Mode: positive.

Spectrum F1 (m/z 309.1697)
[95.0491 (301)[C6H7O+]  99.0440 (999)[C5H7O2+]  109.0648 (646)[C7H9O+]  121.0648 (273)  123.0804 (741)  135.0804 (366)  149.0961 (285)  151.0754 (330)  165.0910 (318)  191.1066 (273)[C12H15O2+ loss of C5H10O3]  193.1222 (277)[C12H17O2+ loss of C5H8O3]  273.1486 (383)[C17H21O3+ loss of 2 H2O]  291.1591 (528)[C17H23O4+ loss of H2O]  309.1693 (305)[precursor]]
Best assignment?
Ion formula C17H25O5+; adduct and structure open. Retention 5.7 min.

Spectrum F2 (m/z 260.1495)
[99.0440 (40)[C5H7O2+ loss of C7H15NO3]  101.0597 (30)  111.0804 (38)  123.0804 (53)  129.0546 (33)  151.0753 (80)  165.0910 (83)  179.1431 (30)  183.1015 (999)  193.0858 (136)[C11H13O3+ loss of CH9NO2]  207.1379 (85)  225.1121 (145)[C12H17O4+ loss of H2O + NH3]  225.1483 (149)  243.1227 (248)[C12H19O5+ loss of NH3]]
Which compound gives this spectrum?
Ion formula C12H22NO5+; adduct and structure open. Retention 5.8 min.

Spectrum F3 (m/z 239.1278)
[95.0491 (128)[C6H7O+ loss of C7H12O3]  95.0855 (140)[C7H11+ loss of C6H8O4]  99.0440 (277)[C5H7O2+ loss of C8H12O2]  109.0648 (237)[C7H9O+ loss of C6H10O3]  133.1011 (146)  147.1168 (288)[C11H15+ loss of C2H4O4]  161.0961 (280)[C11H13O+ loss of C2H6O3]  175.1118 (366)[C12H15O+ loss of CH2O2 + H2O]  179.1066 (133)[C11H15O2+ loss of C2H4O2]  185.0961 (148)[C13H13O+ loss of 3 H2O]  193.1223 (224)[C12H17O2+ loss of CH2O2]  203.1066 (999)[C13H15O2+ loss of 2 H2O]  221.1173 (447)[C13H17O3+ loss of H2O]  239.1277 (181)[precursor]]
Identity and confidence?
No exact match. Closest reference: artemisinin, CC1CCC2C(C)C(=O)OC3OC4(C)CCC1C32OO4 ([M+H-H2O]+ 265.1434), shifted by -26.0157 (-C2H2). 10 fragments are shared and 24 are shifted. Ion formula C13H19O4+. The scaffold is a hypothesis. Retention 5.7 min.

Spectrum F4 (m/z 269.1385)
[99.0441 (472)[C5H7O2+ loss of C9H14O3]  101.0597 (257)[C5H9O2+ loss of C9H12O3]  109.0648 (161)[C7H9O+ loss of C7H12O4]  111.0805 (157)[C7H11O+ loss of C7H10O4]  125.0597 (999)  127.0753 (246)  139.0754 (205)  191.1066 (230)[C12H15O2+ loss of C2H6O3]  205.1223 (498)[C13H17O2+ loss of CH2O2 + H2O]  209.1172 (379)[C12H17O3+ loss of C2H4O2]  223.1329 (424)[C13H19O3+ loss of CH2O2]  233.1174 (315)[C14H17O3+ loss of 2 H2O]  251.1279 (809)[C14H19O4+ loss of H2O]  269.1383 (196)[precursor]]
Annotation?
Ion formula C14H21O5+; adduct and structure open. Retention 5.6 min.

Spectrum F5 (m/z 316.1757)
[99.0440 (538)[C5H7O2+]  119.0856 (184)[C9H11+ loss of C6H15NO6]  123.0804 (234)  125.0597 (173)  139.0753 (184)  165.0910 (233)  181.0859 (561)[C10H13O3+ loss of C5H13NO3]  183.1016 (592)  199.0964 (999)[C10H15O4+ loss of C5H11NO2]  249.1122 (265)[C14H17O4+ loss of CH9NO2]  263.1278 (191)[C15H19O4+ loss of 2 H2O + NH3]  263.1639 (200)  281.1382 (336)[C15H21O5+ loss of H2O + NH3]  281.1742 (175)]
Annotation?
Ion C15H26NO6+, likely [M+NH4]+ of C15H22O6; structure open. Retention 5.7 min.

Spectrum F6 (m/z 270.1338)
[97.0648 (72)[C6H9O+ loss of C7H11NO4]  99.0441 (74)[C5H7O2+ loss of C8H13NO3]  123.0440 (365)[C7H7O2+ loss of C6H13NO3]  125.0597 (156)  126.0630 (79)  189.0910 (216)[C12H13O2+ loss of CH7NO3]  193.0859 (383)[C11H13O3+ loss of C2H7NO2]  207.1016 (240)[C12H15O3+ loss of CH5NO2]  217.0862 (148)[C13H13O3+ loss of 2 H2O + NH3]  235.0966 (999)[C13H15O4+ loss of H2O + NH3]  235.1304 (76)  252.1313 (118)  253.1071 (728)[C13H17O5+ loss of NH3]  270.1355 (87)[precursor]]
Annotation?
Ion C13H20NO5+, likely [M+NH4]+ of C13H16O5; structure open. Retention 5.6 min.

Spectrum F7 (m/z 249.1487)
[99.0441 (534)[C5H7O2+ loss of C10H14O]  107.0856 (359)[C8H11+ loss of C7H10O3]  109.0649 (398)[C7H9O+ loss of C8H12O2]  121.0648 (356)  123.0804 (363)  145.1012 (470)  149.0962 (426)  171.1169 (385)[C13H15+ loss of C2H6O3]  173.0962 (824)[C12H13O+ loss of C3H8O2]  189.0911 (355)[C12H13O2+ loss of C3H8O]  189.1274 (618)[C13H17O+ loss of C2H4O2]  191.1067 (644)[C12H15O2+ loss of C3H6O]  231.1380 (918)[C15H19O2+ loss of H2O]  249.1487 (999)[precursor]]
What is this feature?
Ion formula C15H21O3+; adduct and structure open. Retention 5.8 min.

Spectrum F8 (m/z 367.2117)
[85.0649 (557)[C5H9O+]  99.0441 (999)[C5H7O2+]  109.0648 (280)[C7H9O+]  113.0597 (251)[C6H9O2+]  123.0804 (212)  135.0804 (197)  175.1118 (356)[C12H15O+ loss of C8H16O5]  193.1222 (199)[C12H17O2+ loss of C8H14O4]  205.1223 (445)[C13H17O2+ loss of C7H14O4]  223.1328 (320)[C13H19O3+ loss of C7H12O3]  233.1536 (253)[C15H21O2+ loss of C5H10O4]  267.1588 (213)[C15H23O4+ loss of C5H8O2]  331.1902 (223)[C20H27O4+ loss of 2 H2O]  349.2014 (330)[C20H29O5+ loss of H2O]]
What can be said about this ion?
Ion formula C20H31O6+; adduct and structure open. Retention 5.7 min.

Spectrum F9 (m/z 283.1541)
[95.0491 (362)[C6H7O+ loss of C9H16O4]  99.0440 (999)[C5H7O2+ loss of C10H16O3]  109.0648 (668)[C7H9O+ loss of C8H14O4]  123.0804 (338)  125.0597 (431)  141.0909 (440)[C8H13O2+ loss of C7H10O3]  151.0754 (284)  165.0910 (256)  187.1117 (264)[C13H15O+ loss of C2H8O4]  205.1223 (470)[C13H17O2+ loss of C2H6O3]  207.1015 (384)[C12H15O3+ loss of C3H8O2]  223.1328 (405)[C13H19O3+ loss of C2H4O2]  247.1331 (559)[C15H19O3+ loss of 2 H2O]  265.1440 (818)[C15H21O4+ loss of H2O]]
Best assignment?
Ion formula C15H23O5+; adduct and structure open. Retention 5.6 min.

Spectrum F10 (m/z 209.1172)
[99.0440 (143)[C5H7O2+ loss of C7H10O]  105.0699 (210)[C8H9+ loss of C4H8O3]  107.0855 (170)[C8H11+ loss of C4H6O3]  109.0648 (701)[C7H9O+ loss of C5H8O2]  123.0440 (136)[C7H7O2+ loss of C5H10O]  135.0804 (150)  145.1012 (746)  147.1167 (149)[C11H15+ loss of CH2O3]  149.0961 (209)  151.0753 (144)  163.1117 (773)[C11H15O+ loss of CH2O2]  173.0961 (134)[C12H13O+ loss of 2 H2O]  191.1065 (999)[C12H15O2+ loss of H2O]  209.1171 (189)[precursor]]
Which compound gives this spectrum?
Ion formula C12H17O3+; adduct and structure open. Retention 5.7 min.

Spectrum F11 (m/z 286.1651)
[99.0440 (137)[C5H7O2+ loss of C9H17NO3]  101.0597 (166)[C5H9O2+ loss of C9H15NO3]  123.0804 (122)  125.0597 (669)  127.0753 (218)  139.0753 (133)  191.1066 (139)[C12H15O2+ loss of C2H9NO3]  205.1224 (151)[C13H17O2+ loss of CH7NO3]  209.1172 (528)[C12H17O3+ loss of C2H7NO2]  233.1173 (272)[C14H17O3+ loss of 2 H2O + NH3]  233.1538 (170)  251.1279 (999)[C14H19O4+ loss of H2O + NH3]  251.1641 (161)  269.1383 (985)[C14H21O5+ loss of NH3]]
Which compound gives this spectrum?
Ion C14H24NO5+, likely [M+NH4]+ of C14H20O5; structure open. Retention 5.7 min.
Possible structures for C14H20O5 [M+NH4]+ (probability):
- CC1(C2CCC(C3(C)CCC(=O)O3)O2)CCC(=O)O1 0.47
- none of these 0.53

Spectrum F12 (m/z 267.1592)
[95.0491 (280)[C6H7O+ loss of C9H16O3]  99.0441 (796)[C5H7O2+ loss of C10H16O2]  107.0855 (358)[C8H11+ loss of C7H12O4]  109.0648 (395)[C7H9O+ loss of C8H14O3]  149.0961 (341)  171.1168 (303)[C13H15+ loss of C2H8O4]  173.0961 (385)[C12H13O+ loss of C3H10O3]  189.1273 (548)[C13H17O+ loss of C2H6O3]  191.1066 (764)[C12H15O2+ loss of C3H8O2]  207.1380 (284)[C13H19O2+ loss of C2H4O2]  209.1172 (338)[C12H17O3+ loss of C3H6O]  231.1380 (713)[C15H19O2+ loss of 2 H2O]  249.1486 (999)[C15H21O3+ loss of H2O]  267.1590 (279)[precursor]]
What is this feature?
Ion formula C15H23O4+; adduct and structure open. Retention 5.6 min.

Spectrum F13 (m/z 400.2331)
[95.0491 (383)[C6H7O+]  99.0440 (857)[C5H7O2+]  109.0648 (444)[C7H9O+]  123.0804 (300)  125.0597 (339)  127.0753 (288)  153.0910 (321)  165.0910 (702)  167.1066 (253)  183.1016 (999)  329.1750 (410)[C20H25O4+ loss of H9NO3]  347.1855 (828)[C20H27O5+ loss of 2 H2O + NH3]  365.1581 (265)  365.1963 (639)[C20H29O6+ loss of H2O + NH3]]
Which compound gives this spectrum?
Ion C20H34NO7+, likely [M+NH4]+ of C20H30O7; structure open. Retention 5.7 min.

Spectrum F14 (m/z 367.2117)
[85.0649 (607)[C5H9O+]  99.0441 (999)[C5H7O2+]  109.0648 (316)[C7H9O+]  113.0597 (275)[C6H9O2+]  123.0805 (243)  135.0804 (222)  165.0911 (200)  175.1118 (351)[C12H15O+ loss of C8H16O5]  183.1018 (205)  205.1224 (336)[C13H17O2+ loss of C7H14O4]  223.1328 (227)[C13H19O3+ loss of C7H12O3]  233.1537 (250)[C15H21O2+ loss of C5H10O4]  331.1915 (265)[C20H27O4+ loss of 2 H2O]  349.2021 (284)[C20H29O5+ loss of H2O]]
Which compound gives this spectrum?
Ion formula C20H31O6+; adduct and structure open. Retention 5.6 min.

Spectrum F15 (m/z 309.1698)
[95.0491 (282)[C6H7O+]  99.0440 (999)[C5H7O2+]  109.0648 (457)[C7H9O+]  111.0804 (199)[C7H11O+ loss of C10H14O4]  123.0804 (369)  135.0804 (252)  151.0754 (246)  165.0910 (218)  175.1118 (296)[C12H15O+ loss of C5H10O4]  191.1066 (213)[C12H15O2+ loss of C5H10O3]  193.1223 (286)[C12H17O2+ loss of C5H8O3]  231.1379 (201)[C15H19O2+ loss of C2H6O3]  273.1484 (291)[C17H21O3+ loss of 2 H2O]  291.1589 (442)[C17H23O4+ loss of H2O]]
Best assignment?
Ion formula C17H25O5+; adduct and structure open. Retention 5.8 min.

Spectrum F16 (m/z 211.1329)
[93.0699 (85)[C7H9+ loss of C5H10O3]  95.0491 (999)[C6H7O+ loss of C6H12O2]  99.0440 (450)[C5H7O2+ loss of C7H12O]  107.0855 (52)[C8H11+ loss of C4H8O3]  109.0648 (123)[C7H9O+ loss of C5H10O2]  109.1012 (49)[C8H13+ loss of C4H6O3]  133.1011 (108)  135.0804 (184)  141.0909 (58)[C8H13O2+ loss of C4H6O]  151.1117 (101)[C10H15O+ loss of C2H4O2]  153.0910 (214)  169.1223 (77)[C10H17O2+ loss of C2H2O]  175.1117 (72)[C12H15O+ loss of 2 H2O]  193.1222 (77)[C12H17O2+ loss of H2O]]
Best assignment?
Ion formula C12H19O3+; adduct and structure open. Retention 5.7 min.

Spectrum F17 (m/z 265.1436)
[99.0441 (400)[C5H7O2+ loss of C10H14O2]  109.0648 (281)[C7H9O+ loss of C8H12O3]  123.0804 (209)  145.1012 (254)  159.1169 (282)[C12H15+ loss of C3H6O4]  161.0961 (227)[C11H13O+ loss of C4H8O3]  187.1117 (308)[C13H15O+ loss of C2H6O3]  189.0910 (232)[C12H13O2+ loss of C3H8O2]  201.1274 (430)[C14H17O+ loss of CH2O2 + H2O]  205.1223 (415)[C13H17O2+ loss of C2H4O2]  219.1380 (254)[C14H19O2+ loss of CH2O2]  229.1225 (524)[C15H17O2+ loss of 2 H2O]  247.1330 (999)[C15H19O3+ loss of H2O]  265.1440 (467)[precursor]]
What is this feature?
Ion formula C15H21O4+; adduct and structure open. Retention 5.8 min.

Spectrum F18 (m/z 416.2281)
[95.0491 (324)[C6H7O+]  99.0440 (932)[C5H7O2+]  109.0648 (240)[C7H9O+]  153.0910 (324)  165.0910 (265)  183.1017 (457)  205.1223 (189)[C13H17O2+]  223.1327 (268)[C13H19O3+ loss of C7H15NO5]  247.1329 (283)  265.1435 (999)[C15H21O4+ loss of C5H13NO4]  281.1380 (216)[C15H21O5+ loss of C5H13NO3]  283.1540 (215)[C15H23O5+ loss of C5H11NO3]  363.1802 (348)[C20H27O6+ loss of 2 H2O + NH3]  381.1918 (270)[C20H29O7+ loss of H2O + NH3]]
Identity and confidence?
Ion C20H34NO8+, likely [M+NH4]+ of C20H30O8; structure open. Retention 5.7 min.

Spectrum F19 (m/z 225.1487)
[99.0441 (337)[C5H7O2+ loss of C8H14O]  109.0648 (292)[C7H9O+ loss of C6H12O2]  111.0804 (469)[C7H11O+ loss of C6H10O2]  119.0855 (355)[C9H11+ loss of C4H10O3]  123.0804 (359)  139.0754 (245)  147.0804 (394)[C10H11O+ loss of C3H10O2]  151.1118 (943)[C10H15O+ loss of C3H6O2]  165.0911 (999)  189.1273 (398)[C13H17O+ loss of 2 H2O]  193.0859 (247)  207.1020 (404)  207.1379 (805)[C13H19O2+ loss of H2O]  225.1483 (398)[precursor]]
Annotation?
Ion C13H21O3+, likely [M+H]+ of C13H20O3; structure open. Retention 5.7 min.
Possible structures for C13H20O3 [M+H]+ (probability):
- Methyl jasmonate, CCC=CCC1C(=O)CCC1CC(=O)OC 0.12
- Annuionone C, CC(O)C=CC12OC1(C)CC(=O)CC2(C)C 0.04
- none of these 0.84

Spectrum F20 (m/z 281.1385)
[95.0491 (245)[C6H7O+ loss of C9H14O4]  95.0855 (233)[C7H11+ loss of C8H10O5]  99.0440 (999)[C5H7O2+ loss of C10H14O3]  109.0648 (321)[C7H9O+ loss of C8H12O4]  123.0804 (294)  125.0597 (288)  135.0804 (225)  165.0910 (317)  183.1016 (239)  203.1066 (324)[C13H15O2+ loss of C2H6O3]  221.1173 (289)[C13H17O3+ loss of C2H4O2]  245.1173 (255)[C15H17O3+ loss of 2 H2O]  263.1279 (435)[C15H19O4+ loss of H2O]  281.1385 (269)[precursor]]
What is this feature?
Ion formula C15H21O5+; adduct and structure open. Retention 5.7 min.

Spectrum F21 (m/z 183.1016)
[81.0700 (46)[C6H9+ loss of C4H6O3]  93.0699 (52)[C7H9+ loss of C3H6O3]  95.0855 (91)[C7H11+ loss of C3H4O3]  97.0648 (62)[C6H9O+ loss of C4H6O2]  99.0440 (999)[C5H7O2+ loss of C5H8O]  123.0804 (146)  125.0597 (103)  127.0753 (196)  137.0960 (122)  141.0909 (107)[C8H13O2+ loss of C2H2O]  147.0804 (46)[C10H11O+ loss of 2 H2O]  155.1066 (201)[C9H15O2+ loss of CO]  165.0910 (151)  183.1015 (382)]
What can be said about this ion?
Ion formula C10H15O3+; adduct and structure open. Retention 5.8 min.

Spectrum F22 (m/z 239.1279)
[95.0491 (318)[C6H7O+ loss of C7H12O3]  99.0440 (807)[C5H7O2+ loss of C8H12O2]  109.0648 (759)[C7H9O+ loss of C6H10O3]  111.0440 (314)[C6H7O2+ loss of C7H12O2]  111.0804 (419)[C7H11O+ loss of C6H8O3]  121.0648 (555)  123.0804 (345)  133.1011 (325)  149.0597 (430)[C9H9O2+ loss of C4H10O2]  161.0961 (737)[C11H13O+ loss of C2H6O3]  175.1117 (473)[C12H15O+ loss of CH2O2 + H2O]  179.1066 (347)[C11H15O2+ loss of C2H4O2]  203.1066 (999)[C13H15O2+ loss of 2 H2O]  221.1173 (713)[C13H17O3+ loss of H2O]]
Identity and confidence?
Ion formula C13H19O4+; adduct and structure open. Retention 5.6 min.

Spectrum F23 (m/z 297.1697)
[95.0855 (482)[C7H11+]  99.0440 (999)[C5H7O2+ loss of C11H18O3]  109.0648 (473)[C7H9O+ loss of C9H16O4]  111.0804 (462)[C7H11O+ loss of C9H14O4]  123.0804 (467)  125.0961 (476)  139.0753 (435)  141.0546 (488)[C7H9O3+ loss of C9H16O2]  155.1066 (692)[C9H15O2+ loss of C7H10O3]  165.0910 (448)  183.1017 (471)  219.1018 (413)[C13H15O3+ loss of C3H10O2]  237.1122 (454)[C13H17O4+ loss of C3H8O]  279.1229 (558)]
Best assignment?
Ion formula C16H25O5+; adduct and structure open. Retention 5.7 min.

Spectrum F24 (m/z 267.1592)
[99.0441 (684)[C5H7O2+ loss of C10H16O2]  107.0855 (352)[C8H11+ loss of C7H12O4]  109.0648 (231)[C7H9O+ loss of C8H14O3]  123.0804 (322)  149.0962 (274)  171.1169 (269)[C13H15+ loss of C2H8O4]  173.0962 (323)[C12H13O+ loss of C3H10O3]  189.1274 (402)[C13H17O+ loss of C2H6O3]  191.1067 (633)[C12H15O2+ loss of C3H8O2]  207.1380 (227)[C13H19O2+ loss of C2H4O2]  209.1173 (276)[C12H17O3+ loss of C3H6O]  231.1380 (674)[C15H19O2+ loss of 2 H2O]  249.1487 (999)[C15H21O3+ loss of H2O]  267.1589 (246)[precursor]]
What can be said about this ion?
Ion formula C15H23O4+; adduct and structure open. Retention 5.7 min.

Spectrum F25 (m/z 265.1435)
[99.0441 (926)[C5H7O2+ loss of C10H14O2]  109.0648 (629)[C7H9O+ loss of C8H12O3]  123.0804 (349)  137.0598 (490)[C8H9O2+ loss of C7H12O2]  145.1012 (320)  151.0755 (474)  161.0961 (317)[C11H13O+ loss of C4H8O3]  187.1118 (464)[C13H15O+ loss of C2H6O3]  189.0910 (470)[C12H13O2+ loss of C3H8O2]  205.1224 (662)[C13H17O2+ loss of C2H4O2]  207.1016 (362)[C12H15O3+ loss of C3H6O]  229.1224 (480)[C15H17O2+ loss of 2 H2O]  247.1330 (999)[C15H19O3+ loss of H2O]  265.1437 (955)[precursor]]
What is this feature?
Ion formula C15H21O4+; adduct and structure open. Retention 5.7 min.

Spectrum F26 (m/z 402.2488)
[99.0440 (653)[C5H7O2+]  109.0648 (290)[C7H9O+]  165.0911 (266)  167.1067 (371)  183.1016 (549)  205.1224 (373)[C13H17O2+ loss of C7H19NO5]  209.1171 (300)[C12H17O3+ loss of C8H19NO4]  223.1328 (410)[C13H19O3+ loss of C7H17NO4]  249.1486 (287)  251.1277 (270)  267.1590 (628)[C15H23O4+ loss of C5H13NO3]  331.1899 (509)[C20H27O4+ loss of H9NO3]  349.2009 (999)[C20H29O5+ loss of 2 H2O + NH3]  367.2127 (664)[C20H31O6+ loss of H2O + NH3]]
Identity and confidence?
Ion C20H36NO7+, likely [M+NH4]+ of C20H32O7; structure open. Retention 5.7 min.

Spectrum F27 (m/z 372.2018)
[99.0440 (548)[C5H7O2+]  109.0648 (293)[C7H9O+]  127.0753 (309)  165.0910 (335)  167.1067 (364)  183.1017 (569)  195.1015 (631)[C11H15O3+ loss of C7H15NO4]  209.1171 (296)[C12H17O3+ loss of C6H13NO4]  301.1437 (372)[C18H21O4+ loss of H9NO3]  319.1541 (750)[C18H23O5+ loss of 2 H2O + NH3]  319.1907 (460)  337.1645 (999)[C18H25O6+ loss of H2O + NH3]  337.2018 (367)  355.1759 (356)[C18H27O7+ loss of NH3]]
What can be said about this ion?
Ion C18H30NO7+, likely [M+NH4]+ of C18H26O7; structure open. Retention 5.8 min.

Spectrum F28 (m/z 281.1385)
[95.0491 (347)[C6H7O+ loss of C9H14O4]  99.0441 (999)[C5H7O2+ loss of C10H14O3]  109.0648 (430)[C7H9O+ loss of C8H12O4]  123.0804 (388)  125.0597 (390)  137.0598 (289)[C8H9O2+ loss of C7H12O3]  165.0910 (622)  183.1017 (730)  203.1066 (437)[C13H15O2+ loss of C2H6O3]  221.1174 (379)[C13H17O3+ loss of C2H4O2]  245.1174 (374)[C15H17O3+ loss of 2 H2O]  263.1281 (548)[C15H19O4+ loss of H2O]  263.1641 (331)  281.1383 (391)[precursor]]
Annotation?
Ion formula C15H21O5+; adduct and structure open. Retention 5.8 min.

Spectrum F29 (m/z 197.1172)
[81.0700 (100)[C6H9+ loss of C5H8O3]  93.0699 (146)[C7H9+ loss of C4H8O3]  95.0855 (360)[C7H11+ loss of C4H6O3]  105.0699 (137)[C8H9+ loss of C3H8O3]  109.0648 (76)[C7H9O+ loss of C4H8O2]  115.0754 (70)  119.0856 (564)[C9H11+ loss of C2H6O3]  123.0804 (999)  137.0598 (142)[C8H9O2+ loss of C3H8O]  137.0961 (228)  147.0804 (586)[C10H11O+ loss of CH6O2]  151.1118 (69)[C10H15O+ loss of CH2O2]  165.0910 (844)  179.1067 (70)[C11H15O2+ loss of H2O]]
Best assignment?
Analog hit: Methyl jasmonate | CCC=CCC1C(=O)CCC1CC(=O)OC | [M+H]+ | delta -28.0313 | -C2H4. (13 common, 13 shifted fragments) Likely C11H16O3, observed as [M+H]+. The formula is firmer than the structure. Retention 5.7 min.

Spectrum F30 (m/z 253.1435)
[93.0699 (464)[C7H9+ loss of C7H12O4]  99.0440 (290)[C5H7O2+ loss of C9H14O2]  107.0855 (316)[C8H11+ loss of C6H10O4]  119.0855 (280)[C9H11+ loss of C5H10O4]  133.1011 (278)  135.0804 (903)  153.0910 (999)  157.1012 (383)[C12H13+ loss of C2H8O4]  171.1015 (819)[C9H15O3+ loss of C5H6O]  171.1167 (254)[C13H15+ loss of CH6O4]  175.1117 (619)[C12H15O+ loss of C2H6O3]  177.0909 (676)[C11H13O2+ loss of C3H8O2]  217.1223 (537)[C14H17O2+ loss of 2 H2O]  235.1329 (703)[C14H19O3+ loss of H2O]]
Best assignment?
Ion C14H21O4+, likely [M+H]+ of C14H20O4; structure open. Retention 5.6 min.

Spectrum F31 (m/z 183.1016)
[81.0700 (196)[C6H9+ loss of C4H6O3]  93.0699 (311)[C7H9+ loss of C3H6O3]  95.0855 (473)[C7H11+ loss of C3H4O3]  97.0648 (378)[C6H9O+ loss of C4H6O2]  99.0440 (979)[C5H7O2+ loss of C5H8O]  119.0856 (270)[C9H11+ loss of CH2O2 + H2O]  123.0804 (999)  125.0597 (780)  137.0961 (579)  147.0804 (285)[C10H11O+ loss of 2 H2O]  151.0754 (176)  155.1067 (259)[C9H15O2+ loss of CO]  165.0910 (771)  183.1017 (497)]
Best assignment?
Ion formula C10H15O3+; adduct and structure open. Retention 5.7 min.

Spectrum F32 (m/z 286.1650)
[101.0597 (165)[C5H9O2+ loss of C9H15NO3]  111.0804 (80)[C7H11O+ loss of C7H13NO4]  125.0597 (999)  127.0753 (300)  129.0546 (95)[C6H9O3+ loss of C8H15NO2]  139.0754 (135)  205.1224 (162)[C13H17O2+ loss of CH7NO3]  209.1173 (483)[C12H17O3+ loss of C2H7NO2]  215.1068 (103)[C14H15O2+ loss of H9NO3]  223.1329 (140)[C13H19O3+ loss of CH5NO2]  233.1173 (192)[C14H17O3+ loss of 2 H2O + NH3]  251.1279 (989)[C14H19O4+ loss of H2O + NH3]  269.1384 (916)[C14H21O5+ loss of NH3]  286.1649 (81)[precursor]]
What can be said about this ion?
Ion C14H24NO5+, likely [M+NH4]+ of C14H20O5; structure open. Retention 5.6 min.
Possible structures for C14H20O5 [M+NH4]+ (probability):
- CC1(C2CCC(C3(C)CCC(=O)O3)O2)CCC(=O)O1 0.47
- none of these 0.53

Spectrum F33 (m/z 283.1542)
[93.0699 (440)[C7H9+ loss of C8H14O5]  95.0491 (359)[C6H7O+ loss of C9H16O4]  95.0855 (289)[C7H11+ loss of C8H12O5]  99.0440 (999)[C5H7O2+ loss of C10H16O3]  107.0855 (300)[C8H11+ loss of C7H12O5]  109.0648 (377)[C7H9O+ loss of C8H14O4]  125.0597 (458)  133.1012 (329)  149.0962 (274)  187.1118 (312)[C13H15O+ loss of C2H8O4]  205.1223 (620)[C13H17O2+ loss of C2H6O3]  223.1328 (329)[C13H19O3+ loss of C2H4O2]  247.1334 (471)[C15H19O3+ loss of 2 H2O]  265.1441 (685)[C15H21O4+ loss of H2O]]
What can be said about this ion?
Ion formula C15H23O5+; adduct and structure open. Retention 5.8 min.

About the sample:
Source given for the study: environmental samples
Mass spectrometer: Q Exactive
Study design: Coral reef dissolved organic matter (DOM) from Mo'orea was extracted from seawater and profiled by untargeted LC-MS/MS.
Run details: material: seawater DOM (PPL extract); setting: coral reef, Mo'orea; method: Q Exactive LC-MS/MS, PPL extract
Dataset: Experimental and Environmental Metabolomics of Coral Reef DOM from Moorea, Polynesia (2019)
